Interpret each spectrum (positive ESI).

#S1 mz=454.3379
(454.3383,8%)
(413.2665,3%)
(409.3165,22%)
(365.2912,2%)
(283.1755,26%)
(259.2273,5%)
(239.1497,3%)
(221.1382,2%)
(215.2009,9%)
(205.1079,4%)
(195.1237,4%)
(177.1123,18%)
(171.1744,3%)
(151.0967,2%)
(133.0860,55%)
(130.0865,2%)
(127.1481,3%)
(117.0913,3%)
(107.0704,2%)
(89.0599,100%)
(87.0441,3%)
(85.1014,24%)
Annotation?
Ion C22H48NO8+, likely [M+NH4]+ of C22H44O8; structure open. Confidence 0.95. tR 630 s.
Annotated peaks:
454.3383 C22H48NO8+ precursor
409.3165 C21H45O7+ (CH3NO lost)
283.1755 C12H27O7+
259.2273 C15H31O3+
215.2009 C13H27O2+
177.1123 C8H17O4+
133.0860 C6H13O3+
89.0599 C4H9O2+
85.1014 C6H13+
Candidates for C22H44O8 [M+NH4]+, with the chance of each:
CCCCCCCCCOCCOCCOCCOCCOCCOCCOC=O (in silico): 0.14
other: 0.86

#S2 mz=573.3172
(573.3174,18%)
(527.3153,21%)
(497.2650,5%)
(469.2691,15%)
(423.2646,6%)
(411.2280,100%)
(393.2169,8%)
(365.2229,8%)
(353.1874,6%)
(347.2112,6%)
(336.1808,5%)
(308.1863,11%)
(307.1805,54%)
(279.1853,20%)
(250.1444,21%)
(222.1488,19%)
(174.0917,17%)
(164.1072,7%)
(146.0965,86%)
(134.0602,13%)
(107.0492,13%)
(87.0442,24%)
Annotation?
Ion C31H45N2O8+, likely [M+H]+ of C31H44N2O8; structure open. Class: Benzene and substituted derivatives. Confidence 0.96. tR 587 s.
Annotated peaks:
573.3174 C31H45N2O8+ precursor
497.2650 C28H37N2O6+ (C3H8O2 lost)
469.2691 C27H37N2O5+
423.2646 C26H35N2O3+
411.2280 C24H31N2O4+
393.2169 C24H29N2O3+
365.2229 C23H29N2O2+
353.1874 C21H25N2O3+
347.2112 C23H27N2O+
336.1808 C18H26NO5+
307.1805 C20H23N2O+
279.1853 C19H23N2+
250.1444 C14H20NO3+
222.1488 C13H20NO2+
174.0917 C11H12NO+
164.1072 C10H14NO+
146.0965 C10H12N+
134.0602 C8H8NO+
107.0492 C7H7O+
87.0442 C4H7O2+

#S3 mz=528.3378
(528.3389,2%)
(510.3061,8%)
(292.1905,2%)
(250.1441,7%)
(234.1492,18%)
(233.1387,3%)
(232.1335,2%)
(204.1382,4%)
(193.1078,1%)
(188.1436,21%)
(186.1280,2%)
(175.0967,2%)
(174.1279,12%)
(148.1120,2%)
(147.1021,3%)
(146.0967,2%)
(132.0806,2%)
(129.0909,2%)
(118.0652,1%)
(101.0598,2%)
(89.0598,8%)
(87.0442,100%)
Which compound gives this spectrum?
Ion formula C24H50NO11+; adduct and structure open. Class: Carboxylic acids and derivatives. Confidence 0.94. tR 576 s.
Annotated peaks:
528.3389 C24H50NO11+ precursor
250.1441 C14H20NO3+
234.1492 C14H20NO2+
204.1382 C13H18NO+
188.1436 C13H18N+
174.1279 C12H16N+
89.0598 C4H9O2+
87.0442 C4H7O2+

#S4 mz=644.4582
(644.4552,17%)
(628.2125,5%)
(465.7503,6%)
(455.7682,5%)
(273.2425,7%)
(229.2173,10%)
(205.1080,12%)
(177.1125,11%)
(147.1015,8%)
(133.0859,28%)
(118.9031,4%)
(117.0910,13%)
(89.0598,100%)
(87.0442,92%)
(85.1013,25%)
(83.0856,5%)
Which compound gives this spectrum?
Ion C31H66NO12+, likely [M+NH4]+ of C31H62O12; structure open. Class: Carboxylic acids and derivatives. Confidence 0.92. tR 639 s.
Annotated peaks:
644.4552 C31H66NO12+ precursor
273.2425 C16H33O3+
229.2173 C14H29O2+
205.1080 C9H17O5+
177.1125 C8H17O4+
147.1015 C7H15O3+
133.0859 C6H13O3+
117.0910 C6H13O2+
89.0598 C4H9O2+
87.0442 C4H7O2+
85.1013 C6H13+
83.0856 C6H11+
Candidates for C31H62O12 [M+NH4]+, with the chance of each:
CCCCCCCCCCOCCOCCOCCOCCOCCOCCOCCOCCOCCOCCC(=O)O: 0.25
CCCCCCCCCCOCCOCCOCCOCCOCCOCCOCCOCCOCCOCCOC=O (in silico): 0.04
other: 0.71

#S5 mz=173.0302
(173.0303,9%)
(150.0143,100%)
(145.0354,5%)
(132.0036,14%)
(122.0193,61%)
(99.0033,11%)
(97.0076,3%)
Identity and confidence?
No confident match or formula. tR 534 s.

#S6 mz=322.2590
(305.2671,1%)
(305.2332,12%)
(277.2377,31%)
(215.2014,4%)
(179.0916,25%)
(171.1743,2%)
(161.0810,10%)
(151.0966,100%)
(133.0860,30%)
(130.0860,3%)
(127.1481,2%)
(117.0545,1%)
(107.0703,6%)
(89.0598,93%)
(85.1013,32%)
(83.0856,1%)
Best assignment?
Ion C16H36NO5+, likely [M+NH4]+ of C16H32O5; structure open. Confidence 0.98. tR 636 s.
Annotated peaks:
305.2332 C16H33O5+ (NH3 lost)
277.2377 C15H33O4+ (CH3NO lost)
215.2014 C13H27O2+
179.0916 C7H15O5+
161.0810 C7H13O4+
151.0966 C6H15O4+
133.0860 C6H13O3+
107.0703 C4H11O3+
89.0598 C4H9O2+
85.1013 C6H13+
Candidates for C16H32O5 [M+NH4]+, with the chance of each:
CCCCCCCCCOCCOCCOCCOC=O (in silico): 0.16
other: 0.84

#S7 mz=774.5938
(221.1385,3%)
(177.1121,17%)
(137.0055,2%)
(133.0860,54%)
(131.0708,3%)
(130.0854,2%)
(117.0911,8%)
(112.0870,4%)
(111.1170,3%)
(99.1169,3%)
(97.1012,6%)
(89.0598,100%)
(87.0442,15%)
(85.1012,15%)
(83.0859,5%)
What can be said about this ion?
Ion C39H84NO13+, likely [M+NH4]+ of C39H80O13; structure open. Confidence 0.99. tR 691 s.
Annotated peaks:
177.1121 C8H17O4+
133.0860 C6H13O3+
117.0911 C6H13O2+
97.1012 C7H13+
89.0598 C4H9O2+
87.0442 C4H7O2+
85.1012 C6H13+
83.0859 C6H11+
Candidates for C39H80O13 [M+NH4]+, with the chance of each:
CCCCCCCCCCCCCCCOCCOCCOCCOCCOCCOCCOCCOCCOCCOCCOCCOCCO: 0.49
other: 0.51

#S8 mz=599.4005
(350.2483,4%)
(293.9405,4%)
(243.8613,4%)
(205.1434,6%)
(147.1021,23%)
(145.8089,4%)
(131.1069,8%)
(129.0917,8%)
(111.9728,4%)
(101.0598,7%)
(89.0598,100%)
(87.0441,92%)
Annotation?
Ion formula C29H59O12+; adduct and structure open. Another ion of the same compound would help confirm this. Confidence 0.95. tR 554 s.
Annotated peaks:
205.1434 C10H21O4+
147.1021 C7H15O3+
131.1069 C7H15O2+
129.0917 C7H13O2+
101.0598 C5H9O2+
89.0598 C4H9O2+
87.0441 C4H7O2+

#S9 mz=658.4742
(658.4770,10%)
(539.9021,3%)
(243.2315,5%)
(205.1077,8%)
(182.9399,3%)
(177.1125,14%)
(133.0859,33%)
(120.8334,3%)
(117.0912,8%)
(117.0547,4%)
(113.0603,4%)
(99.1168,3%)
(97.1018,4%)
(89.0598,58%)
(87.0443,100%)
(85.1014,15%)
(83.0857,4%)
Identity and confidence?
Ion C32H68NO12+, likely [M+NH4]+ of C32H64O12; structure open. Confidence 0.92. tR 651 s.
Annotated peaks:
658.4770 C32H68NO12+ precursor
243.2315 C15H31O2+
205.1077 C9H17O5+
177.1125 C8H17O4+
133.0859 C6H13O3+
117.0912 C6H13O2+
97.1018 C7H13+
89.0598 C4H9O2+
87.0443 C4H7O2+
85.1014 C6H13+
83.0857 C6H11+
Candidates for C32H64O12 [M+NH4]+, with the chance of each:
CCCCCCCCCCCC(=O)OCCOCCOCCOCCOCCOCCOCCOCCOCCOCCO: 0.06
CCCCCCCCCCOCCOCCOCCOCCOCCOCCOCCOCCOCCOCCOC(C)=O: 0.05
CCCCCCCCCCCCOCCOCCOCCOCCOCCOCCOCCOCCOCCOCC(=O)O: 0.04
CCCCCCCCCCCOCCOCCOCCOCCOCCOCCOCCOCCOCCOCCC(=O)O (in silico): 0.03
other: 0.82

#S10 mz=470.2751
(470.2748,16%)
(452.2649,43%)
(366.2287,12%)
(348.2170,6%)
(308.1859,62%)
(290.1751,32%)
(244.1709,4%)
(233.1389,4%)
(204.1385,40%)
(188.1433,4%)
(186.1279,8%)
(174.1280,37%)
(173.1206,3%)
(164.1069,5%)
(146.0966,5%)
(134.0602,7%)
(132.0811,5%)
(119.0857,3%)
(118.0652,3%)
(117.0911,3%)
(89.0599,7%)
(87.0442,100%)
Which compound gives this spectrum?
Ion formula C24H40NO8+; adduct and structure open. Confidence 0.96. tR 511 s.
Annotated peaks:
470.2748 C24H40NO8+ precursor
452.2649 C24H38NO7+ (H2O lost)
366.2287 C20H32NO5+
348.2170 C20H30NO4+
308.1859 C17H26NO4+
290.1751 C17H24NO3+
204.1385 C13H18NO+
186.1279 C13H16N+
174.1280 C12H16N+
164.1069 C10H14NO+
146.0966 C10H12N+
134.0602 C8H8NO+
132.0811 C9H10N+
89.0599 C4H9O2+
87.0442 C4H7O2+

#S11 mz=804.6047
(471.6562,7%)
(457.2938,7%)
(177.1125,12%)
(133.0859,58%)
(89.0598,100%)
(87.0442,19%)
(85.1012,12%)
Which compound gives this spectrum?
Ion C40H86NO14+, likely [M+NH4]+ of C40H82O14; structure open. Confidence 0.91. tR 676 s.
Annotated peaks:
177.1125 C8H17O4+
133.0859 C6H13O3+
89.0598 C4H9O2+
87.0442 C4H7O2+
85.1012 C6H13+
Candidates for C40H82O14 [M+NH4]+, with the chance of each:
CCCCCCCCCCCCCCOCCOCCOCCOCCOCCOCCOCCOCCOCCOCCOCCOCCOCCO: 0.49
other: 0.51

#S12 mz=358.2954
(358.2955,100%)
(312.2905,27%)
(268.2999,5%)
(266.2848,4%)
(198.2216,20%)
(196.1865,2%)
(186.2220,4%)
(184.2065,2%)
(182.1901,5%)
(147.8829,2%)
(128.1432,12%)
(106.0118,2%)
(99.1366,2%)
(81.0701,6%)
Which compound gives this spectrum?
Ion formula C20H40NO4+; adduct and structure open. Class: Carboxylic acids and derivatives. Confidence 0.94. tR 543 s.
Annotated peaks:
358.2955 C20H40NO4+ precursor
312.2905 C19H38NO2+ (CH2O2 lost)
268.2999 C18H38N+ (C2H2O4 lost)
266.2848 C18H36N+ (C2H4O4 lost)
198.2216 C13H28N+
186.2220 C12H28N+
184.2065 C12H26N+
182.1901 C12H24N+
128.1432 C8H18N+
81.0701 C6H9+

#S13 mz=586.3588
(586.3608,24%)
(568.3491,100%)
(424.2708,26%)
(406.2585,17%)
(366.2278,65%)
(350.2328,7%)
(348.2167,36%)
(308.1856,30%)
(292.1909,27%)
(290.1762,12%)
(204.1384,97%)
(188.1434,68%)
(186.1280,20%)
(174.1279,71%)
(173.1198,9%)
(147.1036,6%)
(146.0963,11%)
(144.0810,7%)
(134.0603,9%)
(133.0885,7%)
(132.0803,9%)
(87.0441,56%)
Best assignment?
Ion formula probably C30H52NO10+. Confidence 0.65. tR 574 s.
Annotated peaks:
586.3608 C30H52NO10+ precursor
568.3491 C30H50NO9+ (H2O lost)
424.2708 C23H38NO6+
406.2585 C23H36NO5+
366.2278 C20H32NO5+
350.2328 C20H32NO4+
348.2167 C20H30NO4+
308.1856 C17H26NO4+
292.1909 C17H26NO3+
290.1762 C17H24NO3+
204.1384 C13H18NO+
188.1434 C13H18N+
186.1280 C13H16N+
174.1279 C12H16N+
146.0963 C10H12N+
144.0810 C10H10N+
134.0603 C8H8NO+
132.0803 C9H10N+
87.0441 C4H7O2+

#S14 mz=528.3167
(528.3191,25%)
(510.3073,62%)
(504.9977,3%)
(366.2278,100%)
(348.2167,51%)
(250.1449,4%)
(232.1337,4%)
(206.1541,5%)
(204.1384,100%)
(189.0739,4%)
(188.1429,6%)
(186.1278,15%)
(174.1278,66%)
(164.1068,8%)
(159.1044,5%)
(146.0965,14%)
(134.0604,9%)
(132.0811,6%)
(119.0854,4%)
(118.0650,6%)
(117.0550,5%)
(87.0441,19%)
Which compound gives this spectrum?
The ion is best explained as C27H46NO9+. tR 531 s.
Annotated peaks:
528.3191 C27H46NO9+ precursor
510.3073 C27H44NO8+ (H2O lost)
366.2278 C20H32NO5+
348.2167 C20H30NO4+
206.1541 C13H20NO+
204.1384 C13H18NO+
188.1429 C13H18N+
186.1278 C13H16N+
174.1278 C12H16N+
164.1068 C10H14NO+
146.0965 C10H12N+
134.0604 C8H8NO+
132.0811 C9H10N+
118.0650 C8H8N+
117.0550 C5H9O3+
87.0441 C4H7O2+

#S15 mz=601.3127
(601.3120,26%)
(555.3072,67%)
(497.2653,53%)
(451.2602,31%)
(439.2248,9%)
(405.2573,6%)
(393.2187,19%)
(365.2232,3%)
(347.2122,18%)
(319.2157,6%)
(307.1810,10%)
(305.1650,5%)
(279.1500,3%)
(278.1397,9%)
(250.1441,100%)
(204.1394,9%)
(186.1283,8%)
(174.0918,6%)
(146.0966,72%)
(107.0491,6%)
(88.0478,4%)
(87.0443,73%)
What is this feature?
Ion C32H45N2O9+, likely [M+H]+ of C32H44N2O9; structure open. Confidence 0.95. tR 610 s.
Annotated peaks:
601.3120 C32H45N2O9+ precursor
555.3072 C31H43N2O7+ (CH2O2 lost)
497.2653 C28H37N2O6+
451.2602 C27H35N2O4+
405.2573 C31H33+
393.2187 C24H29N2O3+
347.2122 C23H27N2O+
307.1810 C20H23N2O+
305.1650 C20H21N2O+
278.1397 C15H20NO4+
250.1441 C14H20NO3+
204.1394 C13H18NO+
186.1283 C13H16N+
174.0918 C11H12NO+
146.0966 C10H12N+
107.0491 C7H7O+
87.0443 C4H7O2+

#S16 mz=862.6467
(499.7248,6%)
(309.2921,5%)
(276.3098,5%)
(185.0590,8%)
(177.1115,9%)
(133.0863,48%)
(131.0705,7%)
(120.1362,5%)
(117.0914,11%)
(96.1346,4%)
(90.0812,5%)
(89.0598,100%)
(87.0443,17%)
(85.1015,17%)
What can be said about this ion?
Ion C43H92NO15+, likely [M+NH4]+ of C43H88O15; structure open. Confidence 0.92. tR 690 s.
Annotated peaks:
185.0590 C12H9O2+
177.1115 C8H17O4+
133.0863 C6H13O3+
131.0705 C6H11O3+
117.0914 C6H13O2+
89.0598 C4H9O2+
87.0443 C4H7O2+
85.1015 C6H13+
Candidates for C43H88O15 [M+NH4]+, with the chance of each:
CCCCCCCCCCCCCCCOCCOCCOCCOCCOCCOCCOCCOCCOCCOCCOCCOCCOCCOCCO: 0.30
other: 0.70

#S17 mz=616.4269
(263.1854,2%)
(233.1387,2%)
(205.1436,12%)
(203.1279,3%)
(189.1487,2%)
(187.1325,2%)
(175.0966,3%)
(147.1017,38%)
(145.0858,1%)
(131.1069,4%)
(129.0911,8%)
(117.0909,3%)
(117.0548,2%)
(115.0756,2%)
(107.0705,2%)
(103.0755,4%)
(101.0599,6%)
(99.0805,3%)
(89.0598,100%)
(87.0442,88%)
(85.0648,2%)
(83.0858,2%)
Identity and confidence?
Ion C29H62NO12+, likely [M+NH4]+ of C29H58O12; structure open. Confidence 0.96. tR 555 s.
Annotated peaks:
205.1436 C10H21O4+
147.1017 C7H15O3+
131.1069 C7H15O2+
129.0911 C7H13O2+
103.0755 C5H11O2+
101.0599 C5H9O2+
89.0598 C4H9O2+
87.0442 C4H7O2+

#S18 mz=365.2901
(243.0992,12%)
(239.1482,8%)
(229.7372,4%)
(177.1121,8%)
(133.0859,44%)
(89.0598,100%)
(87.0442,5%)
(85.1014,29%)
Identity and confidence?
Ion C19H41O6+, likely [M+H]+ of C19H40O6; structure open. Class: Organooxygen compounds. Confidence 0.98. tR 631 s.
Annotated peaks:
239.1482 C10H23O6+
177.1121 C8H17O4+
133.0859 C6H13O3+
89.0598 C4H9O2+
87.0442 C4H7O2+
85.1014 C6H13+
Candidates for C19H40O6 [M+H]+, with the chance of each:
3,6,9,12,15-Pentaoxatetracosan-1-ol, CCCCCCCCCOCCOCCOCCOCCOCCO: 0.44
CCCCCC(C)CCOCCOCCOCCOCCOCCO: 0.06
CCCCCCC(C)COCCOCCOCCOCCOCCO: 0.04
CC(C)CCCCCCOCCOCCOCCOCCOCCO: 0.04
CCC(C)CCCCCOCCOCCOCCOCCOCCO: 0.03
other: 0.39

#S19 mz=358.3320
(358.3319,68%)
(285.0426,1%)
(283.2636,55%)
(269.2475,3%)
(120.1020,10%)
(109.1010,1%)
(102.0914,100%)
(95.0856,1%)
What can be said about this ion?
Ion C21H44NO3+, likely [M+H]+ of C21H43NO3; structure open. Confidence 0.91. tR 629 s.
Annotated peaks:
358.3319 C21H44NO3+ precursor
283.2636 C18H35O2+ (C3H9NO lost)
120.1020 C5H14NO2+
102.0914 C5H12NO+

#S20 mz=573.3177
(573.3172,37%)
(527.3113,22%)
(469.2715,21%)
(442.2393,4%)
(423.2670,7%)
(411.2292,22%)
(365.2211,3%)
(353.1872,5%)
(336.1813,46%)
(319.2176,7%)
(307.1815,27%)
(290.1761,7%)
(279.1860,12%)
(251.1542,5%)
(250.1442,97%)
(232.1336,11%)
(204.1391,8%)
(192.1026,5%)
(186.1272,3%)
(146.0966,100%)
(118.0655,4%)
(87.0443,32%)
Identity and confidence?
Ion formula C31H45N2O8+; adduct and structure open. Confidence 0.97. tR 612 s.
Annotated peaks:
573.3172 C31H45N2O8+ precursor
527.3113 C30H43N2O6+ (CH2O2 lost)
469.2715 C27H37N2O5+
442.2393 C29H32NO3+
411.2292 C24H31N2O4+
353.1872 C21H25N2O3+
336.1813 C18H26NO5+
319.2176 C22H27N2+
307.1815 C20H23N2O+
290.1761 C17H24NO3+
279.1860 C19H23N2+
251.1542 C17H19N2+
250.1442 C14H20NO3+
232.1336 C14H18NO2+
204.1391 C13H18NO+
192.1026 C11H14NO2+
146.0966 C10H12N+
118.0655 C8H8N+
87.0443 C4H7O2+

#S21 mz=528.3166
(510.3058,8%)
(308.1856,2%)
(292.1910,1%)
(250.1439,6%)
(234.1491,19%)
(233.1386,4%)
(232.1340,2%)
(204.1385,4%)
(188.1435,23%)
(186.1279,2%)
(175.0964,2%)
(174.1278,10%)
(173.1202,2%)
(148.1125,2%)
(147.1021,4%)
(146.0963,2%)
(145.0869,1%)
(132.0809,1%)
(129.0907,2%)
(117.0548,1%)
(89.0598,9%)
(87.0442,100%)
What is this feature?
Ion formula probably C27H46NO9+. Confidence 0.77. tR 578 s.
Annotated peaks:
510.3058 C27H44NO8+ (H2O lost)
250.1439 C14H20NO3+
234.1491 C14H20NO2+
204.1385 C13H18NO+
188.1435 C13H18N+
174.1278 C12H16N+
147.1021 C7H15O3+
89.0598 C4H9O2+
87.0442 C4H7O2+

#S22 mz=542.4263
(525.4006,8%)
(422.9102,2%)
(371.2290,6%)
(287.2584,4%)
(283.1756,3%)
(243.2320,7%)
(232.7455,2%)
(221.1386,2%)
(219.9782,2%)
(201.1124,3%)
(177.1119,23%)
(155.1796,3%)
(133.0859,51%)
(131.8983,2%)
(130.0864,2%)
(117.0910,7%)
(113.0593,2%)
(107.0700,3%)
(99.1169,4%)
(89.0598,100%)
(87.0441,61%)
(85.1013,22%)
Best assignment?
Ion C27H60NO9+, likely [M+NH4]+ of C27H56O9; structure open. Confidence 0.94. tR 638 s.
Annotated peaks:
525.4006 C27H57O9+ (NH3 lost)
371.2290 C16H35O9+
287.2584 C17H35O3+
243.2320 C15H31O2+
177.1119 C8H17O4+
133.0859 C6H13O3+
117.0910 C6H13O2+
89.0598 C4H9O2+
87.0441 C4H7O2+
85.1013 C6H13+

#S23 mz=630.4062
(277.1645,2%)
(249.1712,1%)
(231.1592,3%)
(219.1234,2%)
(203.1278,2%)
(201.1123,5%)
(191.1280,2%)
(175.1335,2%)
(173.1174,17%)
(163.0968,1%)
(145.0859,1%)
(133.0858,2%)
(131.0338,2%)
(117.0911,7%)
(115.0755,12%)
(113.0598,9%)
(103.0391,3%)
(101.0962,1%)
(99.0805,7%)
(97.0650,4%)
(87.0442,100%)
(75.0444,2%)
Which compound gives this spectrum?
Ion C29H60NO13+, likely [M+NH4]+ of C29H56O13; structure open. Confidence 0.91. tR 570 s.
Annotated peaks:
201.1123 C10H17O4+
173.1174 C9H17O3+
117.0911 C6H13O2+
115.0755 C6H11O2+
113.0598 C6H9O2+
99.0805 C6H11O+
87.0442 C4H7O2+

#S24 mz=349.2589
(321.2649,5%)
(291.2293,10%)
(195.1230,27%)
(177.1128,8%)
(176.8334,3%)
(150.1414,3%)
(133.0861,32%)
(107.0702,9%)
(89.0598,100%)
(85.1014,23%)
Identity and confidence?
Ion C18H37O6+, likely [M+H]+ of C18H36O6; structure open. Confidence 0.95. tR 633 s.
Annotated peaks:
321.2649 C17H37O5+ (CO lost)
195.1230 C8H19O5+
177.1128 C8H17O4+
133.0861 C6H13O3+
107.0702 C4H11O3+
89.0598 C4H9O2+
85.1014 C6H13+

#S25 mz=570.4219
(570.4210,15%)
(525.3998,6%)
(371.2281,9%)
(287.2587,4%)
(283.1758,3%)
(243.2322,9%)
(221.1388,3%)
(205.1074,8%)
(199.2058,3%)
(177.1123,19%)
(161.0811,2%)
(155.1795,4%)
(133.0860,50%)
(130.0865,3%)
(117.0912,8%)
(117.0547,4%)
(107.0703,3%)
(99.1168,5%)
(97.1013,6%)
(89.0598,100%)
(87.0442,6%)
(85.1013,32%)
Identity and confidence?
Ion C28H60NO10+, likely [M+NH4]+ of C28H56O10; structure open. Class: Carboxylic acids and derivatives. Confidence 0.94. tR 652 s.
Annotated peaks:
570.4210 C28H60NO10+ precursor
525.3998 C27H57O9+ (CH3NO lost)
371.2281 C16H35O9+
287.2587 C17H35O3+
243.2322 C15H31O2+
205.1074 C9H17O5+
177.1123 C8H17O4+
155.1795 C11H23+
133.0860 C6H13O3+
117.0912 C6H13O2+
117.0547 C5H9O3+
99.1168 C7H15+
97.1013 C7H13+
89.0598 C4H9O2+
87.0442 C4H7O2+
85.1013 C6H13+

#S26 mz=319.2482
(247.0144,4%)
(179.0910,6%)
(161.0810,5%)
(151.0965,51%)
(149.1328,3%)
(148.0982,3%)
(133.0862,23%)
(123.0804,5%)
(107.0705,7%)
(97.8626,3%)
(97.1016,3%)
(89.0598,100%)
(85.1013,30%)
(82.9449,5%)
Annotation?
Ion formula probably C17H35O5+. Another ion of the same compound would help confirm this. Confidence 0.75. tR 650 s.
Annotated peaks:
179.0910 C7H15O5+
161.0810 C7H13O4+
151.0965 C6H15O4+
123.0804 C8H11O+
107.0705 C4H11O3+
85.1013 C6H13+

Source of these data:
Mass spectrometer: Q Exactive
Run type: blank
Method: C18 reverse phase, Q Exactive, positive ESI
Project: Lab ETNP 2017 and 2018
